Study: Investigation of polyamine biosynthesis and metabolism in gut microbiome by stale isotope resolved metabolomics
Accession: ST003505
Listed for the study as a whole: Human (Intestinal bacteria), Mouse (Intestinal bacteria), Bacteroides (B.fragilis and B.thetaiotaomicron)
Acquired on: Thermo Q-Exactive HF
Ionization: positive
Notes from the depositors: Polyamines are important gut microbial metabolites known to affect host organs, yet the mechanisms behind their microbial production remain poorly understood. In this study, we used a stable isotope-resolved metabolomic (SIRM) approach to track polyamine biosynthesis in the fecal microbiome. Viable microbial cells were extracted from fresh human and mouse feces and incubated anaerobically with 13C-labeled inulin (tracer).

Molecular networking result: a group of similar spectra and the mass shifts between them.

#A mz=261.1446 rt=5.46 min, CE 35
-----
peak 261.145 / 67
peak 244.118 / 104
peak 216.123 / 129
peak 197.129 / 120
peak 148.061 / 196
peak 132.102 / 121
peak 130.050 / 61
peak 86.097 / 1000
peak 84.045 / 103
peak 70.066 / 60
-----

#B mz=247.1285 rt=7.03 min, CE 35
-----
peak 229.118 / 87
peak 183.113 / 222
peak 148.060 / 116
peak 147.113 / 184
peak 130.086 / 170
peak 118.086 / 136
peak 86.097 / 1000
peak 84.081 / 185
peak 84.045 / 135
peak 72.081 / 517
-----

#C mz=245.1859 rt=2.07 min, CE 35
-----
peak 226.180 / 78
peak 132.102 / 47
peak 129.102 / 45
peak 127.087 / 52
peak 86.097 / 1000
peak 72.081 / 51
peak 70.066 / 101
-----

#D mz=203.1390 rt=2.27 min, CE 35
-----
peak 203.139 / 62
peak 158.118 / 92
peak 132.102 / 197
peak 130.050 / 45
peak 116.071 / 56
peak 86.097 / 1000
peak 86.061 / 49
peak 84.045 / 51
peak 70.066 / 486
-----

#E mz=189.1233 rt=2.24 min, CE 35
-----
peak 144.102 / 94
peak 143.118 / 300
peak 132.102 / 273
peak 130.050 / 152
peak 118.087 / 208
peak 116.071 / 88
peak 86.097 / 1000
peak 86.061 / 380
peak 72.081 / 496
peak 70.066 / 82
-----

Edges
A vs B: delta m/z 14.016, +CH2
A vs D: delta m/z 58.006, +C2H2O2
C vs D: delta m/z 42.047, +C3H6
D vs E: delta m/z 14.016, +CH2

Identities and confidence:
A: C11H20N2O5, [M+H]+: Leu-Glu or an isomer (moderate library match). CC(C)CC(N)C(=O)NC(CCC(=O)O)C(=O)O The spectrum does not separate it from gamma-Glutamylleucine (CC(C)CC(NC(=O)CCC(N)C(=O)O)C(=O)O). (Organic acids and derivatives / Carboxylic acids and derivatives)
B: Ion formula C10H19N2O5+; adduct and structure open. Class: Carboxylic acids and derivatives.
D: C9H19N2O3+; most likely C9H18N2O3 as [M+H]+. No structure assigned. Class: Carboxylic acids and derivatives.
C: Level 3: related to the [M+H]+ ion of Leucylvaline, CC(C)CC(N)C(=O)NC(C(=O)O)C(C)C, with +CH2 (+14.0157 Da). Likely C12H24N2O3, observed as [M+H]+. The formula is firmer than the structure.
E: C8H17N2O3+; most likely C8H16N2O3 as [M+H]+. No structure assigned.
